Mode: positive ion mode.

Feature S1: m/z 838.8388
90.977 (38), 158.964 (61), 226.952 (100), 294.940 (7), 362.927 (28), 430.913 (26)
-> Unassigned. RT 7.4 min.

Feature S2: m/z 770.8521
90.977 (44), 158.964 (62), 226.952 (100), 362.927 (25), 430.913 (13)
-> No annotation. RT 7.4 min.

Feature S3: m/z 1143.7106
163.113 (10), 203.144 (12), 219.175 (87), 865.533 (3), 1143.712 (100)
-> No confident match or formula. RT 6.2 min.

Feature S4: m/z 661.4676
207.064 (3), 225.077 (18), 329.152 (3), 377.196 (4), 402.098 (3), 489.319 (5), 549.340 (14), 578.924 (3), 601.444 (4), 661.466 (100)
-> Unknown. RT 6.8 min.

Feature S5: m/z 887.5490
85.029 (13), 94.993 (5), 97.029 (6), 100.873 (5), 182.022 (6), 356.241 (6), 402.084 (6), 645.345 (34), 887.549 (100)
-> Not annotated. RT 6.9 min.

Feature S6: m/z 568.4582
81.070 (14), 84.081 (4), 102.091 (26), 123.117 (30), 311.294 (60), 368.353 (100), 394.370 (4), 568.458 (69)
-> The ion is C33H62NO6+. Likely class: Fatty Acyls. RT 5.8 min.
Assigned peaks: m/z 568.458 C33H62NO6+ (precursor); m/z 394.370 C25H48NO2+ (C8H14O4 lost); m/z 368.353 C23H46NO2+; m/z 311.294 C20H39O2+; m/z 123.117 C9H15+; m/z 102.091 C5H12NO+; m/z 84.081 C5H10N+; m/z 81.070 C6H9+

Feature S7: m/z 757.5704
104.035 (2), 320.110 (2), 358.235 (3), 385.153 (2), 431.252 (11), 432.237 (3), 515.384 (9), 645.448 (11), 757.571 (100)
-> Unassigned. RT 7.0 min.

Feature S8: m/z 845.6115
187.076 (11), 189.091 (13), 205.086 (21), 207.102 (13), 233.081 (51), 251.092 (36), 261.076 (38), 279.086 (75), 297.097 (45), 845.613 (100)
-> Unknown. RT 7.4 min.

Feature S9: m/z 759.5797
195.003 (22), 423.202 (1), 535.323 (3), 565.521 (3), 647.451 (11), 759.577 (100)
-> Not annotated. RT 6.0 min.

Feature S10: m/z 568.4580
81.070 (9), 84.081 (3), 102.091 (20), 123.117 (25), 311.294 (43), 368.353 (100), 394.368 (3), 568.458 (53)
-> The ion is C33H62NO6+. Likely class: Fatty Acyls. RT 5.7 min.
Assigned peaks: m/z 568.458 C33H62NO6+ (precursor); m/z 368.353 C23H46NO2+; m/z 311.294 C20H39O2+; m/z 123.117 C9H15+; m/z 102.091 C5H12NO+; m/z 81.070 C6H9+

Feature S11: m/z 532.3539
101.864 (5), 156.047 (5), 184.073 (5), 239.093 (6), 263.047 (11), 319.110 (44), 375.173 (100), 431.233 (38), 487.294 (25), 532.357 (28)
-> No annotation. RT 6.0 min.

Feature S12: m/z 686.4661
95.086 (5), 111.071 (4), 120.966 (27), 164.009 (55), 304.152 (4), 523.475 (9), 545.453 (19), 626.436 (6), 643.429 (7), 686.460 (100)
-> No annotation. RT 6.1 min.

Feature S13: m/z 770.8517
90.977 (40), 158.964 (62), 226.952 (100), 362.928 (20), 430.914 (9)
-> No confident match or formula. RT 7.1 min.

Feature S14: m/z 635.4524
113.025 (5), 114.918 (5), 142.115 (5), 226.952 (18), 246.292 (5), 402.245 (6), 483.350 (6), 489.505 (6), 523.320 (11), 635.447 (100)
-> No confident match or formula. RT 6.4 min.

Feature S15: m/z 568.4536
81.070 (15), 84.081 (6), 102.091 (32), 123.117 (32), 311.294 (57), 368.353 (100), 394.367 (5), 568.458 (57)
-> Ion C33H62NO6+, likely [M+H]+ of C33H61NO6; structure open. Likely class: Fatty Acyls. RT 5.7 min.
Chance of each structure for C33H61NO6 [M+H]+: 22% CCCCCCCCCCCCCCCCCC(=O)OCCN1C(C)(C)CC(OC(=O)CCC(=O)O)CC1(C)C (in silico); 78% none of these
Assigned peaks: m/z 568.458 C33H62NO6+ (precursor); m/z 394.367 C25H48NO2+ (C8H14O4 lost); m/z 368.353 C23H46NO2+; m/z 311.294 C20H39O2+; m/z 123.117 C9H15+; m/z 102.091 C5H12NO+; m/z 84.081 C5H10N+; m/z 81.070 C6H9+

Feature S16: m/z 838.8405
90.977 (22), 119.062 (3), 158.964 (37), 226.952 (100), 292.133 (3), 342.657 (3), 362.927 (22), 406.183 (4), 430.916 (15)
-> No annotation. RT 6.6 min.

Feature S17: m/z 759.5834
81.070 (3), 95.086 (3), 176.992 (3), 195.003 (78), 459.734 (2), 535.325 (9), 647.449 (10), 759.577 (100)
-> No annotation. RT 6.1 min.

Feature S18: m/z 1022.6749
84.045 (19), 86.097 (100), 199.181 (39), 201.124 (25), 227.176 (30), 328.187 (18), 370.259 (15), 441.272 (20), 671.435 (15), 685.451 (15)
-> Ion C52H92N7O13+, likely [M+H]+ of C52H91N7O13; structure open. Likely class: Peptidomimetics. RT 5.8 min.
Chance of each structure for C52H91N7O13 [M+H]+: 44% CC(C)CCCCCCCCCC1CC(=O)NC(CCC(=O)O)C(=O)NC(CC(C)C)C(=O)NC(CC(C)C)C(=O)NC(C(C)C)C(=O)NC(CC(=O)O)C(=O)NC(CC(C)C)C(=O)NC(C(C)C)C(=O)O1; 12% CCC(C)CCCCCCCCC1CC(=O)NC(CCC(=O)O)C(=O)NC(CC(C)C)C(=O)NC(CC(C)C)C(=O)NC(C(C)C)C(=O)NC(CC(=O)O)C(=O)NC(CC(C)C)C(=O)NC(C(C)C)C(=O)O1; 4% CCCCCCCCCCCCCC1OC(=O)C(CC(C)C)NC(=O)C(CC(C)C)NC(=O)C(CC(=O)O)NC(=O)C(C(C)C)NC(=O)C(CC(C)C)NC(=O)C(C(C)C)NC(=O)C(CCC(=O)O)NC1=O; 40% none of these
Assigned peaks: m/z 227.176 C12H23N2O2+; m/z 201.124 C9H17N2O3+; m/z 199.181 C11H23N2O+; m/z 86.097 C5H12N+; m/z 84.045 C4H6NO+

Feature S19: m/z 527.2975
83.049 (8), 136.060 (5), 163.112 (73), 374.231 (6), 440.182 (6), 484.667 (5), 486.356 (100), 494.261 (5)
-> Unassigned. RT 6.0 min.

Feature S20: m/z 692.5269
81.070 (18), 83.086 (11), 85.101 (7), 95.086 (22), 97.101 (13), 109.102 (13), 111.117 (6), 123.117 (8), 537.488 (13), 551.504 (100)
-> Lipid: PE 32:0 (C37H74NO8P, [M+H]+). Only the total of carbons and double bonds is known. RT 5.7 min.
Assigned peaks: m/z 551.504 C35H67O4+ (C2H8NO4P lost); m/z 537.488 C34H65O4+ (C3H10NO4P lost); m/z 123.117 C9H15+; m/z 111.117 C8H15+; m/z 109.102 C8H13+; m/z 97.101 C7H13+; m/z 95.086 C7H11+; m/z 85.101 C6H13+; m/z 83.086 C6H11+; m/z 81.070 C6H9+

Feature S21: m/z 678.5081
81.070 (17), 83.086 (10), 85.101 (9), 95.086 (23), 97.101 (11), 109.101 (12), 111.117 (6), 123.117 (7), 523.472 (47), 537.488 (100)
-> phosphatidylethanolamine; PE 31:0; C36H72NO8P; [M+H]+. Only the total of carbons and double bonds is known. RT 5.7 min.
Assigned peaks: m/z 537.488 C34H65O4+ (C2H8NO4P lost); m/z 523.472 C33H63O4+ (C3H10NO4P lost); m/z 123.117 C9H15+; m/z 111.117 C8H15+; m/z 109.101 C8H13+; m/z 97.101 C7H13+; m/z 95.086 C7H11+; m/z 85.101 C6H13+; m/z 83.086 C6H11+; m/z 81.070 C6H9+

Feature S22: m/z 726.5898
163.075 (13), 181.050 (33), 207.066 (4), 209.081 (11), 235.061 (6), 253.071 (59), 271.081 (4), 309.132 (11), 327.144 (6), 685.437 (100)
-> Unknown. RT 7.5 min.

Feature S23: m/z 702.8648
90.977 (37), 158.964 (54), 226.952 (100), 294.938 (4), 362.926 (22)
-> Unassigned. RT 7.1 min.

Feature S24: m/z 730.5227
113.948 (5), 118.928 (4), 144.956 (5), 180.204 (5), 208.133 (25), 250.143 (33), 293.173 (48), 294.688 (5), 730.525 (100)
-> No confident match or formula. RT 6.6 min.

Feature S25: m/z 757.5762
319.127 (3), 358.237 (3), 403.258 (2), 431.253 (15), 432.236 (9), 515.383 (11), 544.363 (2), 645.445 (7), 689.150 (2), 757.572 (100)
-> Unassigned. RT 7.0 min.

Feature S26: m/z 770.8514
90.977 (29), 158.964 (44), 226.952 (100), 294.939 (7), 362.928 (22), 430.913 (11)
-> Unknown. RT 7.6 min.

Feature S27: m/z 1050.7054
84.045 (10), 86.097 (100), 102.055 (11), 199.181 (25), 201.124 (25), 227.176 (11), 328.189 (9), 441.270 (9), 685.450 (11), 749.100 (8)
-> Ion C54H96N7O13+, likely [M+H]+ of C54H95N7O13; structure open. RT 5.9 min.
Chance of each structure for C54H95N7O13 [M+H]+: 15% Surfactin D, CC(C)CCCCCCCCCCC1CC(=O)NC(CCC(=O)O)C(=O)NC(CC(C)C)C(=O)NC(CC(C)C)C(=O)NC(C(C)C)C(=O)NC(CC(=O)O)C(=O)NC(CC(C)C)C(=O)NC(CC(C)C)C(=O)O1; 14% CCCCCCCCCCCCCC1CC(=O)NC(CCC(=O)O)C(=O)NC(CC(C)C)C(=O)NC(CC(C)C)C(=O)NC(C(C)C)C(=O)NC(CC(=O)O)C(=O)NC(CC(C)C)C(=O)NC(CC(C)C)C(=O)O1 (in silico); 4% CCC(C)C1NC(=O)C(CC(C)C)NC(=O)C(CC(=O)O)NC(=O)C(C(C)C)NC(=O)C(CC(C)C)NC(=O)C(CC(C)C)NC(=O)C(CCC(=O)O)NC(=O)CC(CCCCCCCCCCC(C)C)OC1=O (in silico); 67% none of these
Assigned peaks: m/z 227.176 C12H23N2O2+; m/z 201.124 C9H17N2O3+; m/z 199.181 C11H23N2O+; m/z 102.055 C4H8NO2+; m/z 86.097 C5H12N+; m/z 84.045 C4H6NO+

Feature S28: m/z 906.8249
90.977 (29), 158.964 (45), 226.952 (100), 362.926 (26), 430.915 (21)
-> Unknown. RT 7.6 min.

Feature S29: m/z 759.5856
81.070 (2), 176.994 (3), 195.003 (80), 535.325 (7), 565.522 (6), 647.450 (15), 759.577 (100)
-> No annotation. RT 6.1 min.

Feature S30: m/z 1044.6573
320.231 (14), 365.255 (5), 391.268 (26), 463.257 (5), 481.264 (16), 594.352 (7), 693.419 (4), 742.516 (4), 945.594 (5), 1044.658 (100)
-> Ion C52H91N7NaO13+, likely [M+Na]+ of C52H91N7O13; structure open. Likely class: Peptidomimetics. RT 5.8 min.
Chance of each structure for C52H91N7O13 [M+Na]+: 30% CC(C)CCCCCCCCCC1CC(=O)NC(CCC(=O)O)C(=O)NC(CC(C)C)C(=O)NC(CC(C)C)C(=O)NC(C(C)C)C(=O)NC(CC(=O)O)C(=O)NC(CC(C)C)C(=O)NC(C(C)C)C(=O)O1; 11% CCC(C)CCCCCCCCC1CC(=O)NC(CCC(=O)O)C(=O)NC(CC(C)C)C(=O)NC(CC(C)C)C(=O)NC(C(C)C)C(=O)NC(CC(=O)O)C(=O)NC(CC(C)C)C(=O)NC(C(C)C)C(=O)O1; 59% none of these

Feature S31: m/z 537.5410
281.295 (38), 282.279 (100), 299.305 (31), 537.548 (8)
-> Unknown. RT 7.1 min.

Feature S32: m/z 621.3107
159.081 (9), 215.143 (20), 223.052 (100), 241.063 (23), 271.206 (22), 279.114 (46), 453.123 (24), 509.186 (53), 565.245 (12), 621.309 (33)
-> Ion C33H51O7P2+, likely [M+H]+ of C33H50O7P2; structure open. RT 5.9 min.
Chance of each structure for C33H50O7P2 [M+H]+: 30% CC(C)(C)c1ccc(OP2OCC3(CO2)COP(=O)(Oc2ccc(C(C)(C)C)cc2C(C)(C)C)OC3)c(C(C)(C)C)c1; 4% CC(C)(C)c1ccc(OP2(=O)OCC3(CO2)COP(=O)(c2ccc(C(C)(C)C)cc2C(C)(C)C)OC3)c(C(C)(C)C)c1 (in silico); 66% none of these
Assigned peaks: m/z 621.309 C33H51O7P2+ (precursor); m/z 509.186 C25H35O7P2+ (C8H16 lost); m/z 453.123 C21H27O7P2+ (C12H24 lost); m/z 271.206 C19H27O+; m/z 241.063 C11H14O4P+; m/z 223.052 C11H12O3P+; m/z 215.143 C15H19O+; m/z 159.081 C11H11O+

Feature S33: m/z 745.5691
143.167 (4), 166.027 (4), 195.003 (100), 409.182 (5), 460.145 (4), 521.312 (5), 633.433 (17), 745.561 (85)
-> No confident match or formula. RT 7.0 min.

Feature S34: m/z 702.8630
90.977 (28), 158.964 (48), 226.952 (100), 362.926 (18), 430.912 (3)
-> Unknown. RT 7.3 min.

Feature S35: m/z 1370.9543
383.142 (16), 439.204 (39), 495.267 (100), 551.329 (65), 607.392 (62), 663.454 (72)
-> Unassigned. RT 7.7 min.

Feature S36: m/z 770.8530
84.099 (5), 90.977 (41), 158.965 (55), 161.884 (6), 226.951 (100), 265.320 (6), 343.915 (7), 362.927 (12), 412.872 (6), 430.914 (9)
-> Unknown. RT 6.4 min.

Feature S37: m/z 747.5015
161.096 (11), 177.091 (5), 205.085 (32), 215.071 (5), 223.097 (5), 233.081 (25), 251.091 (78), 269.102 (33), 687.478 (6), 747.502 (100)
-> No annotation. RT 6.6 min.

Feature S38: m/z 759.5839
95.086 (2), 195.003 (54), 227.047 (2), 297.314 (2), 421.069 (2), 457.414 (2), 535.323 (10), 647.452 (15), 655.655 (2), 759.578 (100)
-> Not annotated. RT 5.9 min.

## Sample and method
Sample origin: Bacillus subtilis
Instrument: Q Exactive
Study design: Non-targeted metabolomics compares extracts of Bacillus subtilis wild type and a surfactin (srf) knockout mutant. Data were processed with MZmine2 and Ion Identity Networking to group adducts and related ions.
Genotype: wild type
Title: IIN - Bacillus subtilis delta-SRF
Keywords: Metabolomics, Surfactine, Bacillus subtilis, Ion Identity Networking
Accession: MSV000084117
